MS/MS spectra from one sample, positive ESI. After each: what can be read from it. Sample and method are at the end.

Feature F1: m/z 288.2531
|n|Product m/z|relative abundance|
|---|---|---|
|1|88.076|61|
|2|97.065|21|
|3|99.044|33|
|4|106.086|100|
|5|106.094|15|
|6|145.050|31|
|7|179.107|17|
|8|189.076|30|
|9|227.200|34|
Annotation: Lauryl diethanolamide, CCCCCCCCCCCC(=O)N(CCO)CCO or a close isomer (C16H33NO3, [M+H]+). Confidence 0.92. tR 38 s. CE 30.
Candidates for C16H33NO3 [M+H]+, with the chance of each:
Lauryl diethanolamide, CCCCCCCCCCCC(=O)N(CCO)CCO: 15%
something else: 85%
Fragment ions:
88.076 = C4H10NO+
97.065 = C6H9O+ (loss of C10H25NO2)
99.044 = C5H7O2+ (loss of C11H27NO)
106.086 = C4H12NO2+ (loss of C12H22O)
227.200 = C14H27O2+ (loss of C2H7NO)

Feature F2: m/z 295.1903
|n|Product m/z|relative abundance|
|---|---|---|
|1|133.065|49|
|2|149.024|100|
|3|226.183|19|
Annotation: Composition C17H27O4+; not identified further. Confidence 0.93. tR 41 s. CE 30.
Fragment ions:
133.065 = C9H9O+ (loss of C8H18O3)
149.024 = C8H5O3+ (loss of C9H22O)

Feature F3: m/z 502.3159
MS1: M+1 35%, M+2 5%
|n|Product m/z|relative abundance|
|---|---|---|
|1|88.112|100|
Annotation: Formula only (level 4): ion C29H44NO6+; adduct uncertain. tR 50 s. CE 30.

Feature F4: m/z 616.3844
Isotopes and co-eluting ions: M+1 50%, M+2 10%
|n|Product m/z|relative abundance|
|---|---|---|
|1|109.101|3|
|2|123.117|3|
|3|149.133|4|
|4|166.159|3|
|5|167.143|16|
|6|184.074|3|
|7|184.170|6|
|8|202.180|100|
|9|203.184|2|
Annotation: Unknown. tR 42 s. CE 30.

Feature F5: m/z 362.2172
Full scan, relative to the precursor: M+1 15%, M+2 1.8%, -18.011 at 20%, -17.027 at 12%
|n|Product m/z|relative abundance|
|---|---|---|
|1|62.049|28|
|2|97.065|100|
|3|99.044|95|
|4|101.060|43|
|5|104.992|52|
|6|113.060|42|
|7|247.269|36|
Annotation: Composition C17H32NO7+; not identified further. Confidence 0.97. tR 31 s. CE 30.
Candidates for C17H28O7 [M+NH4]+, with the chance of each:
[6-oxo-6-(2-prop-2-enoyloxyethoxy)hexyl] 6-hydroxyhexanoate, C=CC(=O)OCCOC(=O)CCCCCOC(=O)CCCCCO: 11%
C=CC(=O)OCCCOC(C1COC(C)(C)O1)C1COC(C)(C)O1: 4%
something else: 85%
Fragment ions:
97.065 = C6H9O+
99.044 = C5H7O2+
101.060 = C5H9O2+
113.060 = C6H9O2+

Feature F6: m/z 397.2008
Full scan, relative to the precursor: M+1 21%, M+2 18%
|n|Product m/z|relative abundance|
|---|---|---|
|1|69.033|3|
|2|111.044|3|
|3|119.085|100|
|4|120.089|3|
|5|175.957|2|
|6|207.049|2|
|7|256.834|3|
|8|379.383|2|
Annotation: Composition C24H29O5+; not identified further. Confidence 0.96. tR 49 s. CE 30.
Candidates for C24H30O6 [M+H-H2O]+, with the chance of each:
Dimethyldibenzylidene sorbitol, Cc1ccc(C2OC3COC(c4ccc(C)c(C)c4)OC3C(C(O)CO)O2)cc1C: 21%
Cc1ccc(C)c(C2OC3COC(c4cc(C)ccc4C)OC3C(C(O)CO)O2)c1: 7%
something else: 72%
Fragment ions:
119.085 = C9H11+

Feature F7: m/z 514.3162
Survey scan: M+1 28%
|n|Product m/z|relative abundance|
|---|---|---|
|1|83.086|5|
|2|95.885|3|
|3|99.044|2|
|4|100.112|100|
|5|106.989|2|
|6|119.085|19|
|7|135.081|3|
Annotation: Ion formula probably C30H44NO6+. Confidence 0.81. tR 50 s. CE 30.
Fragment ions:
83.086 = C6H11+
100.112 = C6H14N+
119.085 = C9H11+

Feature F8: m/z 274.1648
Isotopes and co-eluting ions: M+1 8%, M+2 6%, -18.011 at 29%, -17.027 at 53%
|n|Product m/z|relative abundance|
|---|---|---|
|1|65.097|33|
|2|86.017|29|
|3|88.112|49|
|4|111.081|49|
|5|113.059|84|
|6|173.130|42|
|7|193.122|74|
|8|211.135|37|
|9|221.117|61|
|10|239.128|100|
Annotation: Composition C13H24NO5+; not identified further. Confidence 0.99. tR 39 s. CE 30.
Fragment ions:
111.081 = C7H11O+ (loss of C6H13NO4)
113.059 = C6H9O2+ (loss of C7H15NO3)
193.122 = C12H17O2+ (loss of CH7NO3)
221.117 = C13H17O3+ (loss of 2 H2O + NH3)
239.128 = C13H19O4+ (loss of H2O + NH3)

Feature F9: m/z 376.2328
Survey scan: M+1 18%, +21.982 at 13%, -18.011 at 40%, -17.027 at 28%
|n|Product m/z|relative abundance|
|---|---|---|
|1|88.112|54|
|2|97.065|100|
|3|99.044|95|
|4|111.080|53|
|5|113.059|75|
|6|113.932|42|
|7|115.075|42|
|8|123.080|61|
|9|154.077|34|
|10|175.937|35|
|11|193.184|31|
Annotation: Ion formula probably C18H34NO7+. Confidence 0.67. tR 39 s. CE 30.
Fragment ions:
88.112 = C5H14N+
97.065 = C6H9O+
99.044 = C5H7O2+
111.080 = C7H11O+
113.059 = C6H9O2+
115.075 = C6H11O2+
123.080 = C8H11O+
154.077 = C12H10+•

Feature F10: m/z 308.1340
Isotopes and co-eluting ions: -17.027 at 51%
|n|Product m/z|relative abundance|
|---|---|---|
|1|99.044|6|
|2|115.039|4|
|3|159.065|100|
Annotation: Ion C12H22NO8+, likely [M+NH4]+ of C12H18O8; structure open. Confidence 0.99. tR 48 s. CE 30.
Candidates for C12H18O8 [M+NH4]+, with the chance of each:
2,3-diacetyloxypropyl 2-acetyloxypropanoate, CC(=O)OCC(COC(=O)C(C)OC(C)=O)OC(C)=O: 11%
2-(3-acetyloxypropanoyloxy)ethyl 3-acetyloxypropanoate, CC(=O)OCCC(=O)OCCOC(=O)CCOC(C)=O: 8%
CC(=O)OCC(COC(C)=O)OC(=O)C(C)OC(C)=O (in silico): 3%
5-(1,3-diacetyloxypropan-2-yloxy)-5-oxopentanoic acid, CC(=O)OCC(COC(C)=O)OC(=O)CCCC(=O)O: 3%
something else: 75%
Fragment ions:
99.044 = C5H7O2+
159.065 = C7H11O4+ (loss of C5H11NO4)

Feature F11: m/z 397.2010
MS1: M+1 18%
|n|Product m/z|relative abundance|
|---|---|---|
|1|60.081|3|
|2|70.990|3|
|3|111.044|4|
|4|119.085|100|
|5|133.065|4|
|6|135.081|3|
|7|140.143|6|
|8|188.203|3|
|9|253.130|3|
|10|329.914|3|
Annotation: Composition C24H29O5+; not identified further. Confidence 0.96. tR 42 s. CE 30.
Candidates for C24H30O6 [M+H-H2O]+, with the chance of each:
Dimethyldibenzylidene sorbitol, Cc1ccc(C2OC3COC(c4ccc(C)c(C)c4)OC3C(C(O)CO)O2)cc1C: 21%
Cc1ccc(C)c(C2OC3COC(c4cc(C)ccc4C)OC3C(C(O)CO)O2)c1: 7%
something else: 72%
Fragment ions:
119.085 = C9H11+
133.065 = C9H9O+

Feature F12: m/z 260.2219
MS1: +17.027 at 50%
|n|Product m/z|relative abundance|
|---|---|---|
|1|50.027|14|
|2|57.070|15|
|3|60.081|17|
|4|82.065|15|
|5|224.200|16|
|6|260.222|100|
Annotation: Composition C14H30NO3+; not identified further. Confidence 0.93. tR 45 s. CE 30.
Fragment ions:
57.070 = C4H9+
60.081 = C3H10N+
82.065 = C5H8N+ (loss of C9H22O3)
224.200 = C14H26NO+ (loss of 2 H2O)
260.222 = precursor

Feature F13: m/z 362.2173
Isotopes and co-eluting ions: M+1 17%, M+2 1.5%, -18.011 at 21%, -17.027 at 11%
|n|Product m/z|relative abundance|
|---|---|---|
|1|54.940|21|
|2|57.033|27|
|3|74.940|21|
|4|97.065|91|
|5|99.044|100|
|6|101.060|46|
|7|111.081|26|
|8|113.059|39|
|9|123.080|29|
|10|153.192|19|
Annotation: Composition C17H32NO7+; not identified further. Confidence 0.97. tR 38 s. CE 30.
Fragment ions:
57.033 = C3H5O+
97.065 = C6H9O+
99.044 = C5H7O2+
101.060 = C5H9O2+
111.081 = C7H11O+
113.059 = C6H9O2+
123.080 = C8H11O+

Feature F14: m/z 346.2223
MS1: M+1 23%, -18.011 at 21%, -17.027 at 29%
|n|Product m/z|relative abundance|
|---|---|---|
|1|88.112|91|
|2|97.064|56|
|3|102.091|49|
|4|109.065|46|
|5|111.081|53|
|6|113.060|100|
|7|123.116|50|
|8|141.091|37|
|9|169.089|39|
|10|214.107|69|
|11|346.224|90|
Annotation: Ion formula probably C17H32NO6+. Confidence 0.69. tR 39 s. CE 30.
Fragment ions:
88.112 = C5H14N+
97.064 = C6H9O+
102.091 = C5H12NO+
109.065 = C7H9O+
111.081 = C7H11O+
113.060 = C6H9O2+
123.116 = C9H15+
141.091 = C8H13O2+
169.089 = C12H11N+•
214.107 = C10H16NO4+ (loss of C7H16O2)
346.224 = precursor

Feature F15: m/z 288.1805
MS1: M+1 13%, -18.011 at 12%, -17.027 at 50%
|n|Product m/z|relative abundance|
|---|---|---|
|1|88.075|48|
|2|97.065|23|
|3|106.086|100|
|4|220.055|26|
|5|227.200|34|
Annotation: Composition C14H26NO5+; not identified further. Confidence 0.94. tR 33 s. CE 30.
Fragment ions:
88.075 = C4H10NO+
97.065 = C6H9O+ (loss of C8H17NO4)
106.086 = C4H12NO2+ (loss of C10H14O3)

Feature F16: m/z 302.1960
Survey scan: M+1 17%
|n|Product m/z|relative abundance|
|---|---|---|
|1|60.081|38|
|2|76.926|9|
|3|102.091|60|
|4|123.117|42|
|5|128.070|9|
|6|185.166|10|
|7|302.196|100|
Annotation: Composition C15H28NO5+; not identified further. Confidence 0.99. tR 45 s. CE 30.
Fragment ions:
60.081 = C3H10N+
102.091 = C5H12NO+
123.117 = C9H15+ (loss of C6H13NO5)
128.070 = C6H10NO2+ (loss of C9H18O3)
302.196 = precursor

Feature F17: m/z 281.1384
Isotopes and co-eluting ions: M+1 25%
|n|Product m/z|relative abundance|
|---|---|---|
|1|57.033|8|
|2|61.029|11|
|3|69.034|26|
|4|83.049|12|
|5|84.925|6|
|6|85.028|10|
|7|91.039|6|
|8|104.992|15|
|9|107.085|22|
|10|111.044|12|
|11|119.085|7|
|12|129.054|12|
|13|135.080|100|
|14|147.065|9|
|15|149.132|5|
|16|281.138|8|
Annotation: Composition C15H21O5+; not identified further. Confidence 1.00. tR 47 s. CE 30.
Candidates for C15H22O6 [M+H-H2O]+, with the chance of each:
Cc1ccc(C2OC(CO)C(O)C(C(O)CO)O2)cc1C: 27%
Cc1ccc(C2OCC(O)C(C(O)C(O)CO)O2)cc1C: 9%
Cc1ccc(C2OCC(O)C(C(O)C(O)CO)O2)c(C)c1: 7%
something else: 57%
Fragment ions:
57.033 = C3H5O+
61.029 = C2H5O2+
69.034 = C4H5O+
83.049 = C5H7O+ (loss of C10H14O4)
85.028 = C4H5O2+ (loss of C11H16O3)
91.039 = C3H7O3+ (loss of C12H14O2)
107.085 = C8H11+ (loss of C7H10O5)
111.044 = C6H7O2+ (loss of C9H14O3)
119.085 = C9H11+ (loss of C6H10O5)
129.054 = C6H9O3+ (loss of C9H12O2)
135.080 = C9H11O+ (loss of C6H10O4)
147.065 = C6H11O4+ (loss of C9H10O)
149.132 = C11H17+ (loss of C4H4O5)
281.138 = precursor

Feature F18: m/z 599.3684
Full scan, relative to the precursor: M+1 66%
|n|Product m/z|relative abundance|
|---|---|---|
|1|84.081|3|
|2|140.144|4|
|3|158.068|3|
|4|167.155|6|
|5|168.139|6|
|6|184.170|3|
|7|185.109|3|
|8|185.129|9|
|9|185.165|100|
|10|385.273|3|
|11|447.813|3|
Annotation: Unknown. tR 44 s. CE 30.

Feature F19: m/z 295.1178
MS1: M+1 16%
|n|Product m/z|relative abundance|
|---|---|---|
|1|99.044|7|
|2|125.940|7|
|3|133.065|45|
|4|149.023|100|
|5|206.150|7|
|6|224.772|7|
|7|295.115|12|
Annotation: Composition C15H19O6+; not identified further. Confidence 0.99. tR 49 s. CE 30.
Fragment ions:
99.044 = C5H7O2+ (loss of C10H12O4)
133.065 = C9H9O+ (loss of C6H10O5)
149.023 = C8H5O3+ (loss of C7H14O3)
295.115 = precursor

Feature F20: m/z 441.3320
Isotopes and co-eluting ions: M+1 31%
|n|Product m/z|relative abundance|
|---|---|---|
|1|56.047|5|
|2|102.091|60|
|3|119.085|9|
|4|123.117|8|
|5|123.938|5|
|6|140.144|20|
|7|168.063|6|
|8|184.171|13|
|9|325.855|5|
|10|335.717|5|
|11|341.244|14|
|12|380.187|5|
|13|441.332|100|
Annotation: Ion C24H45N2O5+, likely [M+H]+ of C24H44N2O5; structure open. Confidence 0.95. tR 50 s. CE 30.
Candidates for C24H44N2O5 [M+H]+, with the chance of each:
CC1(C)CC(OC(=O)CCC(=O)OC2CC(C)(C)N(CCO)C(C)(C)C2)CC(C)(C)N1 (in silico): 12%
something else: 88%
Fragment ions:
102.091 = C5H12NO+
119.085 = C9H11+
123.117 = C9H15+
140.144 = C9H18N+
341.244 = C18H33N2O4+ (loss of C6H12O)
441.332 = precursor

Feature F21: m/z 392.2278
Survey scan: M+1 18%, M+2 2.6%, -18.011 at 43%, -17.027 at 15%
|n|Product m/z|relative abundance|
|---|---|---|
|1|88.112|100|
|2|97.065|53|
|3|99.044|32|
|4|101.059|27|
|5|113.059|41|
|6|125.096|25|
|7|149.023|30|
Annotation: Ion formula probably C18H34NO8+. Confidence 0.68. tR 32 s. CE 30.
Fragment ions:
88.112 = C5H14N+
97.065 = C6H9O+
99.044 = C5H7O2+
101.059 = C5H9O2+
113.059 = C6H9O2+
125.096 = C8H13O+
149.023 = C8H5O3+

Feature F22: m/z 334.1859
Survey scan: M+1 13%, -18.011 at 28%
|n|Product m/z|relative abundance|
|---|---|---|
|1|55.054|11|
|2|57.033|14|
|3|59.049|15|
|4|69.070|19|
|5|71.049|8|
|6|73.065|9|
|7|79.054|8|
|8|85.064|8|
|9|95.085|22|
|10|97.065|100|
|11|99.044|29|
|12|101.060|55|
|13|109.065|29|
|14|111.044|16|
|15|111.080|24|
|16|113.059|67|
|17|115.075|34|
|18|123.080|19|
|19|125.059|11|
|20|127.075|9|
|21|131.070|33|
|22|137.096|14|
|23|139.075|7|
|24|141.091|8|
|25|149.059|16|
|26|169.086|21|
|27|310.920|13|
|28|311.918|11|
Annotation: Composition C15H28NO7+; not identified further. Confidence 0.98. tR 33 s. CE 30.
Fragment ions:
55.054 = C4H7+
57.033 = C3H5O+
59.049 = C3H7O+
69.070 = C5H9+
71.049 = C4H7O+
73.065 = C4H9O+
79.054 = C6H7+
85.064 = C5H9O+
95.085 = C7H11+
97.065 = C6H9O+
99.044 = C5H7O2+
101.060 = C5H9O2+
109.065 = C7H9O+
111.044 = C6H7O2+
111.080 = C7H11O+
113.059 = C6H9O2+
115.075 = C6H11O2+
123.080 = C8H11O+
125.059 = C7H9O2+
127.075 = C7H11O2+
131.070 = C6H11O3+
137.096 = C9H13O+ (loss of C6H15NO6)
139.075 = C8H11O2+ (loss of C7H17NO5)
141.091 = C8H13O2+ (loss of C7H15NO5)
149.059 = C9H9O2+ (loss of C6H19NO5)
169.086 = C9H13O3+ (loss of C6H15NO4)

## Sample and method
Sample origin: Caenorhabditis elegans
Mass spectrometer: Thermo Orbitrap ID-X Tribrid
This injection: medium: NGM plates with OP50, 51 mM NaCl; method: positive mode lipidomics, C18; genotype: osm-8(dr170) mutant; time: day 1 adult; material: whole worms (day 1 adults); chromatography: Reversed phase; Thermo Accucore Vanquish C18+ UHPLC (100 x 2.1mm, 1.5um)
Title: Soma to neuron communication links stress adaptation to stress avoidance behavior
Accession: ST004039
